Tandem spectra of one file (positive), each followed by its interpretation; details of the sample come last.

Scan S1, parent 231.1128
- 74.025: 547 = C2H4NO2+
- 91.056: 443
- 115.055: 1100 = C9H7+
- 116.063: 324
- 117.059: 1147 = C8H7N+•
- 118.065: 978 = C8H8N+
- 127.054: 414 = C10H7+
- 128.053: 1621
- 129.070: 485 = C10H9+
- 130.065: 3862 = C9H8N+ indolylmethyl (quinolinium)
- 141.068: 435
- 142.066: 1453 = C10H8N+ (loss of C3H7NO2)
- 143.073: 10000 = C10H9N+•
- 144.080: 1071 = C10H10N+ (loss of C3H5NO2)
- 146.060: 1644 = C9H8NO+ (loss of C4H7NO)
- 154.065: 2286 = C11H8N+ (loss of C2H7NO2)
- 155.074: 323
- 156.081: 3015 = C11H10N+ (loss of C2H5NO2)
- 157.089: 1364 = C11H11N+•
- 158.096: 6885 = C11H12N+ (loss of C2H3NO2)
- 166.065: 551
- 167.073: 3276 = C12H9N+•
- 168.081: 5156 = C12H10N+ (loss of CH5NO2)
- 169.084: 522
- 172.076: 311
- 188.070: 1226
- 196.075: 382
- 214.086: 1071
ID: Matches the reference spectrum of Tetrahydroharman-3-carboxylic acid. Formula C13H14N2O2, ion [M+H]+, structure CC1NC(C(=O)O)Cc2c1[nH]c1ccccc21. (Harmala alkaloids). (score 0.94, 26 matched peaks). Observed at 404 s.

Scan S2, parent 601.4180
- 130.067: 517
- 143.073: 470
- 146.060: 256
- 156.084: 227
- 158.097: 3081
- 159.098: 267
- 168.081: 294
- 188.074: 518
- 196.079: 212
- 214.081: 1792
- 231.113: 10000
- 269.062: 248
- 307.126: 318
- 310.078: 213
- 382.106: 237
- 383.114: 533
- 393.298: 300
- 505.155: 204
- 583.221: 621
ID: Unknown. Observed at 405 s.

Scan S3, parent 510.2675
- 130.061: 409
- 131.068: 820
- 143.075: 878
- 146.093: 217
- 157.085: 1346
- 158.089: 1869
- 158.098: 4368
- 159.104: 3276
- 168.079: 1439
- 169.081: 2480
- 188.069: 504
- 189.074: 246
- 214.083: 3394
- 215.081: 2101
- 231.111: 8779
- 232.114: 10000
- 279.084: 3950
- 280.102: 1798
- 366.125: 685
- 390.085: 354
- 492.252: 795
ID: No annotation. Observed at 406 s.

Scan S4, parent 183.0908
- 55.936: 192
- 56.945: 568
- 63.028: 140
- 72.940: 138
- 77.042: 142
- 89.040: 579 = C7H5+ (loss of C5H6N2)
- 90.047: 160
- 97.970: 499
- 100.935: 177
- 114.047: 174
- 115.055: 4470 = C9H7+ (loss of C3H4N2)
- 116.049: 195 = C8H6N+ (loss of C4H5N)
- 127.058: 124
- 128.055: 308
- 129.073: 192
- 140.052: 691
- 141.058: 452 = C10H7N+•
- 141.959: 131
- 142.065: 1000 = C10H8N+ (loss of C2H3N)
- 154.067: 936
- 155.063: 137
- 155.076: 156
- 156.082: 220
- 167.055: 162
- 167.069: 162
- 168.069: 1581 = C11H8N2+•
- 181.076: 562
- 183.093: 10000 = C12H11N2+ (precursor)
ID: Likely formula C12H10N2 ([M+H]+, ion C12H11N2+). (p = 0.98). Observed at 407 s.

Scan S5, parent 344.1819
- 74.061: 2316 = C3H8NO+
- 84.045: 2078 = C4H6NO+
- 86.098: 8247
- 87.099: 793
- 98.979: 845
- 112.084: 1199
- 122.061: 1251 = C7H8NO+
- 132.102: 6982 = C6H14NO2+
- 139.087: 3508 = C7H11N2O+
- 140.072: 10000 = C7H10NO2+
- 167.086: 1831 = C13H11+
- 168.053: 734
- 185.096: 7900 = C13H13O+
- 186.131: 1738
- 187.141: 388
- 195.084: 2769
- 197.129: 1591 = C10H17N2O2+
- 213.083: 2067
- 215.022: 2908
- 233.163: 432
ID: The ion is C15H26N3O6+. (p = 1.00). Observed at 421 s.

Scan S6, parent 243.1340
- 56.053: 1455
- 69.069: 770 = C5H9+
- 72.941: 297
- 84.046: 10000 = C4H6NO+
- 86.098: 7466
- 132.103: 2585 = C6H14NO2+
- 141.063: 620
- 152.110: 482
- 197.129: 2737 = C10H17N2O2+ (loss of CH2O2)
ID: The ion is C11H19N2O4+. Likely class: Carboxylic acids and derivatives. (p = 1.00). Observed at 424 s.

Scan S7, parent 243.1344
- 56.052: 1320
- 84.046: 10000 = C4H6NO+
- 86.098: 6816
- 129.066: 247
- 132.103: 3174 = C6H14NO2+
- 141.065: 515 = C6H9N2O2+
- 197.127: 2360
ID: The ion is C11H19N2O4+. Likely class: Carboxylic acids and derivatives. (p = 1.00). Observed at 427 s.

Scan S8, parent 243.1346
- 56.052: 2048
- 84.045: 10000 = C4H6NO+
- 86.096: 4878 = C5H12N+
- 129.063: 345
- 132.100: 1993
- 141.064: 283
- 152.108: 313
- 197.128: 2343 = C10H17N2O2+ (loss of CH2O2)
- 243.134: 445 = C11H19N2O4+ (precursor)
ID: The ion is C11H19N2O4+. Likely class: Carboxylic acids and derivatives. (p = 1.00). Observed at 431 s.

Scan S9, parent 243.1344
- 56.052: 1510
- 84.045: 10000 = C4H6NO+
- 86.097: 6167 = C5H12N+
- 113.073: 209
- 129.066: 481 = C5H9N2O2+
- 132.103: 3005 = C6H14NO2+
- 141.066: 445
- 152.109: 457
- 197.129: 2771 = C10H17N2O2+ (loss of CH2O2)
- 243.133: 376 = C11H19N2O4+ (precursor)
ID: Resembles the [M+H]+ spectrum of Pyroglutamylvaline (CC(C)C(NC(=O)C1CCC(=O)N1)C(=O)O, m/z 229.1183); the precursor differs by +CH2. Likely C11H18N2O4, observed as [M+H]+. Reads as one more CH2 (methylated form or homolog). The link is tentative. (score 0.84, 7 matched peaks). Observed at 434 s.

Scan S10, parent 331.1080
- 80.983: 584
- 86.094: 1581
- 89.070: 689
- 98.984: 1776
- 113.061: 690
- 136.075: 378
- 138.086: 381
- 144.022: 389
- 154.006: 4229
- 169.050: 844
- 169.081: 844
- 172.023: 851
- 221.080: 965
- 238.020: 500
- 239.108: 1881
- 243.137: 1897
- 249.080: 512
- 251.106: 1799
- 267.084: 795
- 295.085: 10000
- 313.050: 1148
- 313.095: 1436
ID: Unknown. Observed at 434 s.

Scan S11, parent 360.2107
- 55.062: 328
- 70.068: 4624
- 72.081: 4126 = C4H10N+
- 116.068: 1428
- 120.081: 5049 = C8H10N+
- 172.112: 2610 = C12H14N+
- 197.128: 3723 = C10H17N2O2+
- 201.124: 3135 = C9H17N2O3+
- 213.127: 10000 = C15H17O+
- 217.129: 4558
- 229.115: 4683
- 243.144: 1034
- 245.130: 3113 = C14H17N2O2+
ID: Likely formula C16H29N3O6 ([M+H]+, ion C16H30N3O6+). (p = 0.93). Observed at 446 s.

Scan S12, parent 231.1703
- 57.062: 845
- 69.072: 2717
- 71.929: 542
- 74.023: 275
- 84.961: 1400
- 86.098: 10000 = C5H12N+
- 91.056: 762
- 118.083: 347
- 120.081: 1051 = C8H10N+
- 124.991: 715
- 142.065: 858
- 143.072: 1530
- 156.082: 1098
- 156.887: 200
- 158.099: 1608
- 170.099: 208
ID: Likely formula C11H22N2O3 ([M+H]+, ion C11H23N2O3+). Likely class: Carboxylic acids and derivatives. (p = 0.95). Observed at 447 s.

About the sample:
Source given for the study: vinegar
Acquired on: Agilent 5977B,  TripleTOF5600
Material: commercial vinegar
Project: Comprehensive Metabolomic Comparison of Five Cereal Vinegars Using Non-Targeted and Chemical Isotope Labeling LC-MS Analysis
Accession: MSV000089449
